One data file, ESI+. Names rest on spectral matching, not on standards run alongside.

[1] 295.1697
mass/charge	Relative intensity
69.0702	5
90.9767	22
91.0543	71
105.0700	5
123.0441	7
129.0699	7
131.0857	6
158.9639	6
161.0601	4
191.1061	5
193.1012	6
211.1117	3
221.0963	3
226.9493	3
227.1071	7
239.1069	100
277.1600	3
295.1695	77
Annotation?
The ion is C20H23O2+. Confidence 0.99. It comes off at 897 s.
Annotated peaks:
- 69.0702 C5H9+
- 91.0543 C7H7+
- 105.0700 C8H9+
- 123.0441 C7H7O2+
- 129.0699 C10H9+
- 131.0857 C10H11+
- 161.0601 C10H9O2+
- 191.1061 C12H15O2+
- 193.1012 C15H13+
- 227.1071 C15H15O2+ loss of C5H8
- 239.1069 C16H15O2+ loss of C4H8
- 295.1695 C20H23O2+ precursor

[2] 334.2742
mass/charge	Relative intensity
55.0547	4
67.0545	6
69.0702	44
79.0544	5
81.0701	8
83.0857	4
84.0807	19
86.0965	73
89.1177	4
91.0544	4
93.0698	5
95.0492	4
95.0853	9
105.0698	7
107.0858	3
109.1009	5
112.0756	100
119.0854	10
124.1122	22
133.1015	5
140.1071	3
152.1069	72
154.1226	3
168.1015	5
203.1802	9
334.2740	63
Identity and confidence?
The ion is C21H36NO2+. Confidence 0.98. It comes off at 944 s.
Annotated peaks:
- 55.0547 C4H7+
- 67.0545 C5H7+
- 69.0702 C5H9+
- 79.0544 C6H7+
- 81.0701 C6H9+
- 83.0857 C6H11+
- 84.0807 C5H10N+
- 86.0965 C5H12N+
- 91.0544 C7H7+
- 93.0698 C7H9+
- 95.0853 C7H11+
- 105.0698 C8H9+
- 109.1009 C8H13+
- 112.0756 C6H10NO+
- 119.0854 C9H11+
- 124.1122 C8H14N+
- 133.1015 C10H13+
- 152.1069 C9H14NO+
- 168.1015 C9H14NO2+
- 203.1802 C15H23+
- 334.2740 C21H36NO2+ precursor

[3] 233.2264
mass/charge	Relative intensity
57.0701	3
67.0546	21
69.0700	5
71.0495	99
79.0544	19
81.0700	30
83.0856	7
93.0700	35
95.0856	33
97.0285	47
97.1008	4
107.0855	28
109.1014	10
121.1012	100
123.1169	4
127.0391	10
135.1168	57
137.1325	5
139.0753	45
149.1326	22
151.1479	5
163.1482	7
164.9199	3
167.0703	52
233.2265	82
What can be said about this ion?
The ion is C17H29+. Confidence 0.98. It comes off at 835 s.
Annotated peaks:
- 67.0546 C5H7+
- 69.0700 C5H9+
- 79.0544 C6H7+
- 81.0700 C6H9+
- 83.0856 C6H11+
- 93.0700 C7H9+
- 95.0856 C7H11+
- 107.0855 C8H11+
- 109.1014 C8H13+
- 121.1012 C9H13+
- 123.1169 C9H15+
- 135.1168 C10H15+ loss of C7H14
- 137.1325 C10H17+ loss of C7H12
- 149.1326 C11H17+ loss of C6H12
- 151.1479 C11H19+ loss of C6H10
- 163.1482 C12H19+ loss of C5H10
- 233.2265 C17H29+ precursor

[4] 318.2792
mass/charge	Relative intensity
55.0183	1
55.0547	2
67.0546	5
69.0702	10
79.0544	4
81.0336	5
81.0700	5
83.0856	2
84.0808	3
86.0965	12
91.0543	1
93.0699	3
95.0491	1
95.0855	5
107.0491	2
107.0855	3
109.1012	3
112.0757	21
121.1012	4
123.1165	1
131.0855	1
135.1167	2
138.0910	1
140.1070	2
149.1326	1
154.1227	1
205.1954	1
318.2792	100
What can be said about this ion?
The ion is C21H36NO+. Class: Piperidines. Confidence 1.00. It comes off at 1013 s.
Annotated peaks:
- 55.0183 C3H3O+
- 55.0547 C4H7+
- 67.0546 C5H7+
- 69.0702 C5H9+
- 79.0544 C6H7+
- 81.0336 C5H5O+
- 81.0700 C6H9+
- 83.0856 C6H11+
- 84.0808 C5H10N+
- 86.0965 C5H12N+
- 93.0699 C7H9+
- 95.0491 C6H7O+
- 95.0855 C7H11+
- 107.0491 C7H7O+
- 107.0855 C8H11+
- 109.1012 C8H13+
- 112.0757 C6H10NO+
- 121.1012 C9H13+
- 123.1165 C9H15+
- 135.1167 C10H15+
- 138.0910 C8H12NO+
- 140.1070 C8H14NO+
- 154.1227 C9H16NO+
- 318.2792 C21H36NO+ precursor

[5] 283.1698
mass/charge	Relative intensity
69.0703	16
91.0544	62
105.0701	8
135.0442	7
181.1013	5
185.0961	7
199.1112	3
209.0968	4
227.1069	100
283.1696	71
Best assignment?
The ion is C19H23O2+. Class: Stilbenes. Confidence 1.00. It comes off at 898 s.
Annotated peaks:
- 69.0703 C5H9+
- 91.0544 C7H7+
- 105.0701 C8H9+
- 135.0442 C8H7O2+
- 181.1013 C14H13+
- 185.0961 C13H13O+ loss of C6H10O
- 227.1069 C15H15O2+ loss of C4H8
- 283.1696 C19H23O2+ precursor

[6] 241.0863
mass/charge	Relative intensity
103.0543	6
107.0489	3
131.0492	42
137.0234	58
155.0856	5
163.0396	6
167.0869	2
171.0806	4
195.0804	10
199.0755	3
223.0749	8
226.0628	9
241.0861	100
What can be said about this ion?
Level 2: 7-Hydroxyflavanone | C15H12O3 | [M+H]+ | c1cc2c(cc1O)OC(c1ccccc1)CC2=O Alternative with the same formula: 2',4'-Dihydroxychalcone (O=C(C=Cc1ccccc1)c1ccc(O)cc1O). It comes off at 938 s.
Annotated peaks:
- 103.0543 C8H7+
- 107.0489 C7H7O+
- 131.0492 C9H7O+
- 137.0234 C7H5O3+
- 155.0856 C12H11+ loss of C3H2O3
- 163.0396 C9H7O3+ loss of C6H6
- 171.0806 C12H11O+ loss of C3H2O2
- 195.0804 C14H11O+ loss of CH2O2
- 199.0755 C13H11O2+ loss of C2H2O
- 223.0749 C15H11O2+ loss of H2O
- 226.0628 C14H10O3+•
- 241.0861 C15H13O3+ precursor

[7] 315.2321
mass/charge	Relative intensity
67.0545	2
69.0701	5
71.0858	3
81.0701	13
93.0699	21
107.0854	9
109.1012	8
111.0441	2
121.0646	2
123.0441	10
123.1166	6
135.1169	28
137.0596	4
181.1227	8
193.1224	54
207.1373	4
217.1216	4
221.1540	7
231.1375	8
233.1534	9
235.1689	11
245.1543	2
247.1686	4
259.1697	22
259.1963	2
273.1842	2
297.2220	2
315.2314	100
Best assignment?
Ion C21H31O2+, likely [M+H]+ of C21H30O2; structure open. Confidence 0.94. It comes off at 880 s.
Annotated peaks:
- 67.0545 C5H7+
- 69.0701 C5H9+
- 71.0858 C5H11+
- 81.0701 C6H9+
- 93.0699 C7H9+
- 107.0854 C8H11+
- 109.1012 C8H13+
- 111.0441 C6H7O2+
- 121.0646 C8H9O+
- 123.0441 C7H7O2+
- 123.1166 C9H15+
- 135.1169 C10H15+
- 137.0596 C8H9O2+
- 181.1227 C11H17O2+
- 193.1224 C12H17O2+
- 207.1373 C13H19O2+
- 217.1216 C14H17O2+ loss of C7H14
- 221.1540 C14H21O2+ loss of C7H10
- 231.1375 C15H19O2+ loss of C6H12
- 233.1534 C15H21O2+ loss of C6H10
- 235.1689 C15H23O2+ loss of C6H8
- 245.1543 C16H21O2+ loss of C5H10
- 247.1686 C16H23O2+ loss of C5H8
- 259.1697 C17H23O2+ loss of C4H8
- 273.1842 C18H25O2+ loss of C3H6
- 297.2220 C21H29O+ loss of H2O
- 315.2314 C21H31O2+ precursor
Structure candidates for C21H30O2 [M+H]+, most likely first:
- delta9-Tetrahydrocannabinol, CCCCCc1cc(O)c2c(c1)OC(C)(C)C1CCC(C)=CC21, p=21%
- Cannabidiol, C=C(C)C1CCC(C)=CC1c1c(O)cc(CCCCC)cc1O, p=19%
- Isotetrahydrocannabinol, C=C(C)C1CCC2(C)CC1c1c(O)cc(CCCCC)cc1O2, p=4%
- C=C(C)C1CCC=C(C)C1c1c(O)cc(CCCCC)cc1O, p=4%
- CC=CC1CCC(C)=CC1c1c(O)cc(CCCCC)cc1O, p=4%
- none of these, p=48%

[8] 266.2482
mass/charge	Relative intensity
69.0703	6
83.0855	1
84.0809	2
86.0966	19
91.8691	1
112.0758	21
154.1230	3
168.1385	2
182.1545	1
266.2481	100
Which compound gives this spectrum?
The ion is C17H32NO+. Class: Piperidines. Confidence 0.99. It comes off at 888 s.
Annotated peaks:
- 69.0703 C5H9+
- 84.0809 C5H10N+
- 86.0966 C5H12N+
- 112.0758 C6H10NO+
- 154.1230 C9H16NO+
- 168.1385 C10H18NO+ loss of C7H14
- 182.1545 C11H20NO+ loss of C6H12
- 266.2481 C17H32NO+ precursor

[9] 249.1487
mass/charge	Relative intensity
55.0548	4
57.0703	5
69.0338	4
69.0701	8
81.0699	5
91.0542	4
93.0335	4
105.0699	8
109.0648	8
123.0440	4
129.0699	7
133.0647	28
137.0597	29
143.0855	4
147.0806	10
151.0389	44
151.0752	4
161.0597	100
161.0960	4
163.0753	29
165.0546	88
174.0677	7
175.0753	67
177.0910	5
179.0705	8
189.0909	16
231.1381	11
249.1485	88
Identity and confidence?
The ion is C15H21O3+. Confidence 1.00. It comes off at 961 s.
Annotated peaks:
- 57.0703 C4H9+
- 69.0338 C4H5O+
- 69.0701 C5H9+
- 81.0699 C6H9+
- 105.0699 C8H9+
- 109.0648 C7H9O+
- 129.0699 C10H9+
- 133.0647 C9H9O+
- 137.0597 C8H9O2+
- 143.0855 C11H11+
- 147.0806 C10H11O+
- 151.0389 C8H7O3+ loss of C7H14
- 161.0597 C10H9O2+ loss of C5H12O
- 161.0960 C11H13O+ loss of C4H8O2
- 163.0753 C10H11O2+ loss of C5H10O
- 165.0546 C9H9O3+ loss of C6H12
- 175.0753 C11H11O2+ loss of C4H10O
- 177.0910 C11H13O2+ loss of C4H8O
- 179.0705 C10H11O3+ loss of C5H10
- 189.0909 C12H13O2+ loss of C3H8O
- 231.1381 C15H19O2+ loss of H2O
- 249.1485 C15H21O3+ precursor

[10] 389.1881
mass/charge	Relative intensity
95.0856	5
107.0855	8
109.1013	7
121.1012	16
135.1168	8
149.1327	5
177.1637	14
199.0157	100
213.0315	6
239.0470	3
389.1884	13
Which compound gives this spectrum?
The ion is C23H30ClO3+. Confidence 0.98. It comes off at 886 s.
Annotated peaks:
- 95.0856 C7H11+
- 107.0855 C8H11+
- 109.1013 C8H13+
- 121.1012 C9H13+
- 135.1168 C10H15+
- 149.1327 C11H17+
- 177.1637 C13H21+
- 199.0157 C9H8ClO3+
- 213.0315 C10H10ClO3+
- 389.1884 C23H30ClO3+ precursor

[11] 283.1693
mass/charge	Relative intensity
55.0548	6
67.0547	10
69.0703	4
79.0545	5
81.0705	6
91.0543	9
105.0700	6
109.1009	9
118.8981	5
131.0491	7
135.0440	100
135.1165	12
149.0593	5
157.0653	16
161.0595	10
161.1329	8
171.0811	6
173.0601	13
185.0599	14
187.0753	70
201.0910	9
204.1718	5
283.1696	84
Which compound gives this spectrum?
The ion is C19H23O2+. Confidence 0.99. It comes off at 921 s.
Annotated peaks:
- 55.0548 C4H7+
- 67.0547 C5H7+
- 69.0703 C5H9+
- 79.0545 C6H7+
- 81.0705 C6H9+
- 91.0543 C7H7+
- 105.0700 C8H9+
- 109.1009 C8H13+
- 131.0491 C9H7O+
- 135.0440 C8H7O2+
- 135.1165 C10H15+
- 149.0593 C9H9O2+
- 157.0653 C11H9O+
- 161.0595 C10H9O2+
- 161.1329 C12H17+
- 171.0811 C12H11O+
- 173.0601 C11H9O2+
- 185.0599 C12H9O2+ loss of C7H14
- 187.0753 C12H11O2+ loss of C7H12
- 201.0910 C13H13O2+ loss of C6H10
- 283.1696 C19H23O2+ precursor
Structure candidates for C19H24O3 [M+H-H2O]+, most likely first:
- CC12CCC3c4cc5c(cc4CCC3C1CCC2O)OCO5, p=9%
- CC12CCC3c4ccc(O)c(C=O)c4CCC3C1CCC2O, p=5%
- none of these, p=86%

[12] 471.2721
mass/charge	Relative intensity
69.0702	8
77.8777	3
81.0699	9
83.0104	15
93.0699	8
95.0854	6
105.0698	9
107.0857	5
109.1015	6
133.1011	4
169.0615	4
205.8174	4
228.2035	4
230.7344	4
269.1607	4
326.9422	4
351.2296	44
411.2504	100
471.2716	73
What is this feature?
Ion C26H40NaO6+, likely [M+Na]+ of C26H40O6; structure open. Confidence 0.97. It comes off at 963 s.
Annotated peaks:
- 69.0702 C5H9+
- 81.0699 C6H9+
- 83.0104 C2H4NaO2+
- 93.0699 C7H9+
- 95.0854 C7H11+
- 105.0698 C8H9+
- 107.0857 C8H11+
- 109.1015 C8H13+
- 133.1011 C10H13+
- 351.2296 C22H32NaO2+
- 411.2504 C24H36NaO4+ loss of C2H4O2
- 471.2716 C26H40NaO6+ precursor

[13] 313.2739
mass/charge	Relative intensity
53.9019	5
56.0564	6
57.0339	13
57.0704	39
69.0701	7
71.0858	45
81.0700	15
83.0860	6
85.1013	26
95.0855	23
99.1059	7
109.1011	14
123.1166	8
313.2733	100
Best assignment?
The ion is C19H37O3+. Class: Glycerolipids. Confidence 1.00. It comes off at 976 s.
Annotated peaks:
- 57.0339 C3H5O+
- 57.0704 C4H9+
- 69.0701 C5H9+
- 71.0858 C5H11+
- 81.0700 C6H9+
- 83.0860 C6H11+
- 85.1013 C6H13+
- 95.0855 C7H11+
- 109.1011 C8H13+
- 123.1166 C9H15+
- 313.2733 C19H37O3+ precursor

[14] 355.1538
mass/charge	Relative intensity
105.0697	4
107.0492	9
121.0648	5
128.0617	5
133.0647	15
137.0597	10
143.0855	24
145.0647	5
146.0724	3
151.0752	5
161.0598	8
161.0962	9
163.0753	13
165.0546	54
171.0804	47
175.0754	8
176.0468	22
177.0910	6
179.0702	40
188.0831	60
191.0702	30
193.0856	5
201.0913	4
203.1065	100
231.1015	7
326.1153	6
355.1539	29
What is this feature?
C21H22O5, [M+H]+, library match (level 2). SMILES CC=Cc1cc(OC)c2c(c1)C(C)C(c1cc(OC)c3c(c1)OCO3)O2. It comes off at 832 s.
Annotated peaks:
- 105.0697 C8H9+
- 107.0492 C7H7O+
- 121.0648 C8H9O+
- 133.0647 C9H9O+
- 137.0597 C8H9O2+
- 143.0855 C11H11+
- 145.0647 C10H9O+
- 151.0752 C9H11O2+
- 161.0598 C10H9O2+
- 161.0962 C11H13O+
- 163.0753 C10H11O2+
- 165.0546 C9H9O3+
- 171.0804 C12H11O+
- 175.0754 C11H11O2+
- 176.0468 C10H8O3+•
- 177.0910 C11H13O2+
- 179.0702 C10H11O3+
- 188.0831 C12H12O2+•
- 191.0702 C11H11O3+
- 193.0856 C11H13O3+
- 201.0913 C13H13O2+
- 203.1065 C13H15O2+ (piece *C1Oc2c(OC)cc(C=CC)cc2C1C)
- 231.1015 C14H15O3+
- 355.1539 C21H23O5+ precursor

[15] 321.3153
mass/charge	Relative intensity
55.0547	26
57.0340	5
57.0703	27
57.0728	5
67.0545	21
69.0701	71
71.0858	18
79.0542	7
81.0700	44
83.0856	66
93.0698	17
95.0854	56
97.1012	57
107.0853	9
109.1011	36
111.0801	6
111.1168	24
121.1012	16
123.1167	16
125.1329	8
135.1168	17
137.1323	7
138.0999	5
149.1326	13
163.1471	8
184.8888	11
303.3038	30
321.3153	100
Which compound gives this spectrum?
The ion is C22H41O+. Confidence 1.00. It comes off at 1091 s.
Annotated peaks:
- 55.0547 C4H7+
- 57.0340 C3H5O+
- 57.0703 C4H9+
- 67.0545 C5H7+
- 69.0701 C5H9+
- 71.0858 C5H11+
- 79.0542 C6H7+
- 81.0700 C6H9+
- 83.0856 C6H11+
- 93.0698 C7H9+
- 95.0854 C7H11+
- 97.1012 C7H13+
- 107.0853 C8H11+
- 109.1011 C8H13+
- 111.0801 C7H11O+
- 111.1168 C8H15+
- 121.1012 C9H13+
- 123.1167 C9H15+
- 125.1329 C9H17+
- 135.1168 C10H15+
- 137.1323 C10H17+
- 149.1326 C11H17+
- 303.3038 C22H39+ loss of H2O
- 321.3153 C22H41O+ precursor

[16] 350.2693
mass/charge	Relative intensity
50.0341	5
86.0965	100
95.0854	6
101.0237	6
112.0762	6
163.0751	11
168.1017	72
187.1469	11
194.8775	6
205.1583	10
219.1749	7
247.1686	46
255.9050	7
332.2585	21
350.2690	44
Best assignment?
The ion is C21H36NO3+. Confidence 0.98. It comes off at 958 s.
Annotated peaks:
- 86.0965 C5H12N+
- 95.0854 C7H11+
- 101.0237 C4H5O3+
- 112.0762 C6H10NO+
- 163.0751 C10H11O2+
- 168.1017 C9H14NO2+
- 205.1583 C14H21O+
- 219.1749 C15H23O+
- 247.1686 C16H23O2+
- 332.2585 C21H34NO2+ loss of H2O
- 350.2690 C21H36NO3+ precursor

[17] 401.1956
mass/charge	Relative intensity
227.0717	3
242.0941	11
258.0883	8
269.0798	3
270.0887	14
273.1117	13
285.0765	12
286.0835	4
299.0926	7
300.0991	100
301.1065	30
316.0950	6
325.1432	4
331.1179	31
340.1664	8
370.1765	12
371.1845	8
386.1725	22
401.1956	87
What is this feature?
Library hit: Schisandrin B; C23H28O6; [M+H]+; COc1cc2c(c(OC)c1OC)-c1c(cc3c(c1OC)OCO3)CC(C)C(C)C2. It comes off at 850 s.
Annotated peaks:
- 242.0941 C15H14O3+•
- 270.0887 C16H14O4+•
- 273.1117 C16H17O4+
- 285.0765 C16H13O5+
- 299.0926 C17H15O5+
- 300.0991 C17H16O5+•
- 301.1065 C17H17O5+
- 325.1432 C20H21O4+ loss of C3H8O2
- 331.1179 C18H19O6+ loss of C5H10
- 370.1765 C22H26O5+•
- 371.1845 C22H27O5+ loss of CH2O
- 386.1725 C22H26O6+•
- 401.1956 C23H29O6+ precursor

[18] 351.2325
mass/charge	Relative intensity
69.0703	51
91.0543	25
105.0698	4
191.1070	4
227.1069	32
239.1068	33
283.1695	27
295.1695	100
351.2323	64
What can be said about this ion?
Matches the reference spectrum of 2,4-bis(3-methylbut-2-enyl)-5-(2-phenylethyl)benzene-1,3-diol. Formula C24H30O2, ion [M+H]+, structure CC(C)=CCc1c(O)cc(CCc2ccccc2)c(CC=C(C)C)c1O. It comes off at 899 s.
Annotated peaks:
- 69.0703 C5H9+ (piece *CC=C(C)C)
- 91.0543 C7H7+ benzyl/tropylium
- 105.0698 C8H9+ (piece *CCc1ccccc1)
- 191.1070 C12H15O2+
- 227.1069 C15H15O2+
- 239.1068 C16H15O2+
- 283.1695 C19H23O2+ loss of C5H8
- 295.1695 C20H23O2+ loss of C4H8
- 351.2323 C24H31O2+ precursor

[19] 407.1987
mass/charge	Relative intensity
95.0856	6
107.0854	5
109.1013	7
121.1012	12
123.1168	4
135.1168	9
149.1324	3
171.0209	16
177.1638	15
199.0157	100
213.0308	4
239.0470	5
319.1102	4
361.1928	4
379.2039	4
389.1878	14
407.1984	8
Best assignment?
Putatively Ilicicolin C (C23H31ClO4, [M+H]+): CC(=CCc1c(O)c(Cl)c(C)c(C=O)c1O)CCC1(C)C(C)CCC(=O)C1C. It comes off at 885 s.
Annotated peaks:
- 95.0856 C7H11+
- 107.0854 C8H11+
- 109.1013 C8H13+
- 121.1012 C9H13+
- 123.1168 C9H15+
- 135.1168 C10H15+
- 149.1324 C11H17+
- 171.0209 C8H8ClO2+
- 177.1638 C13H21+
- 199.0157 C9H8ClO3+ (piece *Cc1c(O)c(Cl)c(C)c(C=O)c1O)
- 213.0308 C10H10ClO3+
- 239.0470 C12H12ClO3+ (piece *C(C)=CCc1c(O)c(Cl)c(C)c(C=O)c1O)
- 319.1102 C18H20ClO3+ loss of C5H12O
- 361.1928 C22H30ClO2+ loss of CH2O2
- 389.1878 C23H30ClO3+ loss of H2O
- 407.1984 C23H32ClO4+ precursor

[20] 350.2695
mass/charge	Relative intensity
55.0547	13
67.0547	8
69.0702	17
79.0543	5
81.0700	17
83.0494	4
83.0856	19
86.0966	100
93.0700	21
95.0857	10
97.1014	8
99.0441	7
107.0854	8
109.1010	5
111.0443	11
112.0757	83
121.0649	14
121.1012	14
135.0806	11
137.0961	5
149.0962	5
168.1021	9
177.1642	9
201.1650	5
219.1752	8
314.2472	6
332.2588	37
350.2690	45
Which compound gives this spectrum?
The ion is C21H36NO3+. Confidence 0.99. It comes off at 938 s.
Annotated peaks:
- 55.0547 C4H7+
- 67.0547 C5H7+
- 69.0702 C5H9+
- 79.0543 C6H7+
- 81.0700 C6H9+
- 83.0494 C5H7O+
- 83.0856 C6H11+
- 86.0966 C5H12N+
- 93.0700 C7H9+
- 95.0857 C7H11+
- 97.1014 C7H13+
- 99.0441 C5H7O2+
- 107.0854 C8H11+
- 109.1010 C8H13+
- 111.0443 C6H7O2+
- 112.0757 C6H10NO+
- 121.0649 C8H9O+
- 121.1012 C9H13+
- 135.0806 C9H11O+
- 137.0961 C9H13O+
- 149.0962 C10H13O+
- 168.1021 C9H14NO2+
- 177.1642 C13H21+
- 219.1752 C15H23O+
- 314.2472 C21H32NO+ loss of 2 H2O
- 332.2588 C21H34NO2+ loss of H2O
- 350.2690 C21H36NO3+ precursor

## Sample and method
Mass spectrometer: Q Exactive
Material: NIH natural products library pooled plates 8, 10, 18, 20, 28
Run type: standard
Method: ddMS2 collision energy 10 eV with in-source fragmentation
Title: IIN - Benchmarking dataset - NIH Natural Products - Dilutions and in-source fragmentation experiments
Tags: Benchmarking
